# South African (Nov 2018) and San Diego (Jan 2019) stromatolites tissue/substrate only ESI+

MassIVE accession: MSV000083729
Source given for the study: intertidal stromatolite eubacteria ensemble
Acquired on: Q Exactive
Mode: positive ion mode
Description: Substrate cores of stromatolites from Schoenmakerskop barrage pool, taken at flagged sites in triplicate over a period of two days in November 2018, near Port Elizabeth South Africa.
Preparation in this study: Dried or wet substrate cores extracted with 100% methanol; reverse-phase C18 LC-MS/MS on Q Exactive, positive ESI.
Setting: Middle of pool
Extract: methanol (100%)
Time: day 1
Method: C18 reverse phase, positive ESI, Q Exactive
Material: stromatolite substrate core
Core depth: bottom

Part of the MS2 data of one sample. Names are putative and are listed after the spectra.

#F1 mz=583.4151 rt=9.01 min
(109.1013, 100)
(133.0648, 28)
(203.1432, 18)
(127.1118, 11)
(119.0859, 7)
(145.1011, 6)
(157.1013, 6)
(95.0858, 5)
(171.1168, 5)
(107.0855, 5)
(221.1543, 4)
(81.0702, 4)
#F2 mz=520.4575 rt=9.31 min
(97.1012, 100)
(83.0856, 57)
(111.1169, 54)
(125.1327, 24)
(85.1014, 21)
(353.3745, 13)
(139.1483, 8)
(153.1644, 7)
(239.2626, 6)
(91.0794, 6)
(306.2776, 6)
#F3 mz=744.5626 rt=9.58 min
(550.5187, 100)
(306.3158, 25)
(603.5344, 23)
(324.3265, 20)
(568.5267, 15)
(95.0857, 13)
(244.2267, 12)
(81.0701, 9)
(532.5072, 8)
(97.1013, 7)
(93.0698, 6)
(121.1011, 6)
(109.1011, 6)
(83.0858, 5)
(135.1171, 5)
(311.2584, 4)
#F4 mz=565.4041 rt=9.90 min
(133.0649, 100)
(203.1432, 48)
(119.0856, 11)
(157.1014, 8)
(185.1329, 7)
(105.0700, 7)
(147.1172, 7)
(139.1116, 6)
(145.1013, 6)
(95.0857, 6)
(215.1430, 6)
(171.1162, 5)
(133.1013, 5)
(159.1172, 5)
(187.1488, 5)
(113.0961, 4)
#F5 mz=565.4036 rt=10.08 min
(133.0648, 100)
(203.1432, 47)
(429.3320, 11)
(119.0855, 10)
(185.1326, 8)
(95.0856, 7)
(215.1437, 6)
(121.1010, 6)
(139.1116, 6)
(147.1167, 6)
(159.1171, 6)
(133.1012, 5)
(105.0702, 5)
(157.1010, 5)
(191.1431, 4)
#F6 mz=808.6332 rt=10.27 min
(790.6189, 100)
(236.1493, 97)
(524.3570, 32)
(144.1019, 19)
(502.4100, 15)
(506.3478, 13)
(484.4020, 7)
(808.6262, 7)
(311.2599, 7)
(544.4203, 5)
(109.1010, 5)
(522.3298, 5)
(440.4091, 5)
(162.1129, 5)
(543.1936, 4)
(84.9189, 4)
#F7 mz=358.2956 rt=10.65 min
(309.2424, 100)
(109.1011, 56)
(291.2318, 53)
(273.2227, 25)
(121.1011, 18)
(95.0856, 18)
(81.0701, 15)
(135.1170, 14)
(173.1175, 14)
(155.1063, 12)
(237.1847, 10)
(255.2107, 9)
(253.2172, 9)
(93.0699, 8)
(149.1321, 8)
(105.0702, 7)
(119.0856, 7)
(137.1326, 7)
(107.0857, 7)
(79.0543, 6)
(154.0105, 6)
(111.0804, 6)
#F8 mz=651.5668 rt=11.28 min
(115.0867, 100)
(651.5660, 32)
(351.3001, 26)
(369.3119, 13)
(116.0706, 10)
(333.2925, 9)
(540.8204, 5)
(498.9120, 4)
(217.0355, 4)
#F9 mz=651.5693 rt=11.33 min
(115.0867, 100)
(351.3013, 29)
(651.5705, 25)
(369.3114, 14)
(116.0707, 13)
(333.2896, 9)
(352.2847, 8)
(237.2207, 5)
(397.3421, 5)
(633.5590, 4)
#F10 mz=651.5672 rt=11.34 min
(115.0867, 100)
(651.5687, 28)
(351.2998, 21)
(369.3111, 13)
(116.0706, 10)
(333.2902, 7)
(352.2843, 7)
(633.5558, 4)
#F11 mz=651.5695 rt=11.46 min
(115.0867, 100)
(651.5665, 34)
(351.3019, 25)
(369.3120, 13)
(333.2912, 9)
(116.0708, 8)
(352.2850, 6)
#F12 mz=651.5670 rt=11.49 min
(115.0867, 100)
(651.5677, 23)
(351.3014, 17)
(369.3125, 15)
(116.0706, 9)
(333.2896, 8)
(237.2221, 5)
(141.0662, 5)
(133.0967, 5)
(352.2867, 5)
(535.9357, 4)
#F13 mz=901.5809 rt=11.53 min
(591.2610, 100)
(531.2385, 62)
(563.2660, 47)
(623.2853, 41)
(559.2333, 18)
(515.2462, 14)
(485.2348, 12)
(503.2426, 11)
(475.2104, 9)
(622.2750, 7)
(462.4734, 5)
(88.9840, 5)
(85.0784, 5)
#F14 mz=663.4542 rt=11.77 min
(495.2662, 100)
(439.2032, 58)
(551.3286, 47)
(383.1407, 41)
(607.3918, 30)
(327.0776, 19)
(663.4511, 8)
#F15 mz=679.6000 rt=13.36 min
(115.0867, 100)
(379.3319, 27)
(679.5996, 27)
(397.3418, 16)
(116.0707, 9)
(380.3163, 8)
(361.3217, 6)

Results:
F1 (583.4151): Ion formula C40H55O3+; adduct and structure open. Class: Prenol lipids.
Fragment ions: m/z 221.1543 C14H21O2+ | m/z 203.1432 C14H19O+ | m/z 171.1168 C13H15+ | m/z 157.1013 C12H13+ | m/z 145.1011 C11H13+ | m/z 133.0648 C9H9O+ | m/z 127.1118 C8H15O+ | m/z 119.0859 C9H11+ | m/z 109.1013 C8H13+ | m/z 107.0855 C8H11+ | m/z 95.0858 C7H11+ | m/z 81.0702 C6H9+
F2 (520.4575): Ion C29H62NO6+, likely [M+NH4]+ of C29H58O6; structure open.
Fragment ions: m/z 153.1644 C11H21+ | m/z 139.1483 C10H19+ | m/z 125.1327 C9H17+ | m/z 111.1169 C8H15+ | m/z 97.1012 C7H13+ | m/z 85.1014 C6H13+ | m/z 83.0856 C6H11+
F3 (744.5626): Ion C41H78NO10+, likely [M+H]+ of C41H77NO10; structure open. Class: Sphingolipids.
Ranked candidates for C41H77NO10 [M+H]+: CCCCCCCCCCCCC(O)C(=O)NC(COC1OC(C(=O)O)C(O)C(O)C1O)C(O)CCCCCCCCCC1CC1CCCCCC: 0.50 | not listed: 0.50
Fragment ions: m/z 603.5344 C39H71O4+ | m/z 550.5187 C35H68NO3+ | m/z 532.5072 C35H66NO2+ | m/z 324.3265 C21H42NO+ | m/z 311.2584 C19H35O3+ | m/z 306.3158 C21H40N+ | m/z 244.2267 C14H30NO2+ | m/z 135.1171 C10H15+ | m/z 121.1011 C9H13+ | m/z 109.1011 C8H13+ | m/z 97.1013 C7H13+ | m/z 95.0857 C7H11+ | m/z 93.0698 C7H9+ | m/z 83.0858 C6H11+ | m/z 81.0701 C6H9+
F4 (565.4041): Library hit: Canthaxanthin (Euglenanone); C40H52O2; [M+H]+; CC(C=CC=C(C)C=CC1=C(C)C(=O)CCC1(C)C)=CC=CC=C(C)C=CC=C(C)C=CC1=C(C)C(=O)CCC1(C)C. Class: Lipids and lipid-like molecules / Prenol lipids.
Fragment ions: m/z 215.1430 C15H19O+ | m/z 203.1432 C14H19O+ | m/z 187.1488 C14H19+ | m/z 185.1329 C14H17+ | m/z 171.1162 C13H15+ | m/z 159.1172 C12H15+ | m/z 157.1014 C12H13+ | m/z 147.1172 C11H15+ | m/z 145.1013 C11H13+ | m/z 139.1116 C9H15O+ | m/z 133.1013 C10H13+ | m/z 133.0649 C9H9O+ | m/z 119.0856 C9H11+ | m/z 113.0961 C7H13O+ | m/z 105.0700 C8H9+ | m/z 95.0857 C7H11+
F5 (565.4036): Tentative: Canthaxanthin (Euglenanone) (C40H52O2, [M+H]+), CC(C=CC=C(C)C=CC1=C(C)C(=O)CCC1(C)C)=CC=CC=C(C)C=CC=C(C)C=CC1=C(C)C(=O)CCC1(C)C, or a close isomer. Belongs to Lipids and lipid-like molecules > Prenol lipids.
Fragment ions: m/z 215.1437 C15H19O+ | m/z 203.1432 C14H19O+ | m/z 191.1431 C13H19O+ | m/z 185.1326 C14H17+ | m/z 159.1171 C12H15+ | m/z 157.1010 C12H13+ | m/z 147.1167 C11H15+ | m/z 139.1116 C9H15O+ | m/z 133.1012 C10H13+ | m/z 133.0648 C9H9O+ | m/z 121.1010 C9H13+ | m/z 119.0855 C9H11+ | m/z 105.0702 C8H9+ | m/z 95.0856 C7H11+
F6 (808.6332): No confident match or formula.
F7 (358.2956): Ion formula C20H40NO4+; adduct and structure open. (p = 0.93).
Fragment ions: m/z 309.2424 C19H33O3+ | m/z 291.2318 C19H31O2+ | m/z 273.2227 C19H29O+ | m/z 255.2107 C19H27+ | m/z 253.2172 C16H29O2+ | m/z 173.1175 C9H17O3+ | m/z 155.1063 C9H15O2+ | m/z 149.1321 C11H17+ | m/z 137.1326 C10H17+ | m/z 135.1170 C10H15+ | m/z 121.1011 C9H13+ | m/z 119.0856 C9H11+ | m/z 111.0804 C7H11O+ | m/z 109.1011 C8H13+ | m/z 107.0857 C8H11+ | m/z 105.0702 C8H9+ | m/z 95.0856 C7H11+ | m/z 93.0699 C7H9+ | m/z 81.0701 C6H9+ | m/z 79.0543 C6H7+
F8 (651.5668): Ion C39H75N2O5+, likely [M+H]+ of C39H74N2O5; structure open. Class: Carboxylic acids and derivatives. (p = 0.95).
Ranked candidates for C39H74N2O5 [M+H]+: CCCCCCCCC=CCCCCCCCC(=O)OC(CCCCCCCCCCCCC)CC(=O)NC(CCCN)C(=O)O (in silico): 0.09 | CCCCCCCCC=CCCCCCCCC(=O)OC(CCCCCCCC)CCCCCCC(=O)NC(CCCN)C(=O)O: 0.07 | not listed: 0.84
Fragment ions: m/z 651.5660 C39H75N2O5+ (precursor) | m/z 369.3119 C21H41N2O3+ | m/z 351.3001 C21H39N2O2+ | m/z 116.0706 C5H10NO2+ | m/z 115.0867 C5H11N2O+
F9 (651.5693): Ion C39H75N2O5+, likely [M+H]+ of C39H74N2O5; structure open. Class: Carboxylic acids and derivatives.
Ranked candidates for C39H74N2O5 [M+H]+: CCCCCCCCC=CCCCCCCCC(=O)OC(CCCCCCCCCCCCC)CC(=O)NC(CCCN)C(=O)O (in silico): 0.09 | CCCCCCCCC=CCCCCCCCC(=O)OC(CCCCCCCC)CCCCCCC(=O)NC(CCCN)C(=O)O: 0.07 | not listed: 0.84
Fragment ions: m/z 651.5705 C39H75N2O5+ (precursor) | m/z 633.5590 C39H73N2O4+ | m/z 397.3421 C23H45N2O3+ | m/z 369.3114 C21H41N2O3+ | m/z 352.2847 C21H38NO3+ | m/z 351.3013 C21H39N2O2+ | m/z 333.2896 C21H37N2O+ | m/z 237.2207 C16H29O+ | m/z 116.0707 C5H10NO2+ | m/z 115.0867 C5H11N2O+
F10 (651.5672): Ion C39H75N2O5+, likely [M+H]+ of C39H74N2O5; structure open. Class: Carboxylic acids and derivatives. (p = 0.96).
Ranked candidates for C39H74N2O5 [M+H]+: CCCCCCCCC=CCCCCCCCC(=O)OC(CCCCCCCCCCCCC)CC(=O)NC(CCCN)C(=O)O (in silico): 0.09 | CCCCCCCCC=CCCCCCCCC(=O)OC(CCCCCCCC)CCCCCCC(=O)NC(CCCN)C(=O)O: 0.07 | not listed: 0.84
Fragment ions: m/z 651.5687 C39H75N2O5+ (precursor) | m/z 633.5558 C39H73N2O4+ | m/z 369.3111 C21H41N2O3+ | m/z 352.2843 C21H38NO3+ | m/z 351.2998 C21H39N2O2+ | m/z 333.2902 C21H37N2O+ | m/z 116.0706 C5H10NO2+ | m/z 115.0867 C5H11N2O+
F11 (651.5695): Ion C39H75N2O5+, likely [M+H]+ of C39H74N2O5; structure open. Class: Carboxylic acids and derivatives.
Ranked candidates for C39H74N2O5 [M+H]+: CCCCCCCCC=CCCCCCCCC(=O)OC(CCCCCCCCCCCCC)CC(=O)NC(CCCN)C(=O)O (in silico): 0.09 | CCCCCCCCC=CCCCCCCCC(=O)OC(CCCCCCCC)CCCCCCC(=O)NC(CCCN)C(=O)O: 0.07 | not listed: 0.84
Fragment ions: m/z 651.5665 C39H75N2O5+ (precursor) | m/z 369.3120 C21H41N2O3+ | m/z 352.2850 C21H38NO3+ | m/z 351.3019 C21H39N2O2+ | m/z 333.2912 C21H37N2O+ | m/z 116.0708 C5H10NO2+ | m/z 115.0867 C5H11N2O+
F12 (651.5670): Ion C39H75N2O5+, likely [M+H]+ of C39H74N2O5; structure open. Class: Carboxylic acids and derivatives. (p = 0.97).
Ranked candidates for C39H74N2O5 [M+H]+: CCCCCCCCC=CCCCCCCCC(=O)OC(CCCCCCCCCCCCC)CC(=O)NC(CCCN)C(=O)O (in silico): 0.09 | CCCCCCCCC=CCCCCCCCC(=O)OC(CCCCCCCC)CCCCCCC(=O)NC(CCCN)C(=O)O: 0.07 | not listed: 0.84
Fragment ions: m/z 651.5677 C39H75N2O5+ (precursor) | m/z 369.3125 C21H41N2O3+ | m/z 351.3014 C21H39N2O2+ | m/z 333.2896 C21H37N2O+ | m/z 237.2221 C16H29O+ | m/z 141.0662 C6H9N2O2+ | m/z 133.0967 C5H13N2O2+ | m/z 116.0706 C5H10NO2+ | m/z 115.0867 C5H11N2O+
F13 (901.5809): Ion C56H77N4O6+, likely [M+H]+ of C56H76N4O6; structure open. Class: Tetrapyrroles and derivatives.
Fragment ions: m/z 623.2853 C36H39N4O6+ | m/z 591.2610 C35H35N4O5+ | m/z 563.2660 C34H35N4O4+ | m/z 559.2333 C34H31N4O4+ | m/z 531.2385 C33H31N4O3+
F14 (663.4542): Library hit: Tris(2,4-di-tert-butylphenyl)phosphate; C42H63O4P; [M+H]+; CC(C)(C)c1ccc(OP(=O)(Oc2ccc(C(C)(C)C)cc2C(C)(C)C)Oc2ccc(C(C)(C)C)cc2C(C)(C)C)c(C(C)(C)C)c1.
Fragment ions: m/z 663.4511 C42H64O4P+ (precursor) | m/z 607.3918 C38H56O4P+ | m/z 551.3286 C34H48O4P+ | m/z 495.2662 C30H40O4P+ | m/z 439.2032 C26H32O4P+ | m/z 383.1407 C22H24O4P+
F15 (679.6000): Ion C41H79N2O5+, likely [M+H]+ of C41H78N2O5; structure open. Class: Carboxylic acids and derivatives.
Ranked candidates for C41H78N2O5 [M+H]+: CCCCCCCCC=CCCCCCCCC(=O)OC(CCCCCCCCCCCCCCC)CC(=O)NC(CCCN)C(=O)O (in silico): 0.10 | CCCCCCCCC=CCCCCCCCC(=O)OC(CCCCCCCCC)CCCCCCCC(=O)NC(CCCN)C(=O)O: 0.10 | not listed: 0.80
Fragment ions: m/z 679.5996 C41H79N2O5+ (precursor) | m/z 397.3418 C23H45N2O3+ | m/z 380.3163 C23H42NO3+ | m/z 379.3319 C23H43N2O2+ | m/z 361.3217 C23H41N2O+ | m/z 116.0707 C5H10NO2+ | m/z 115.0867 C5H11N2O+
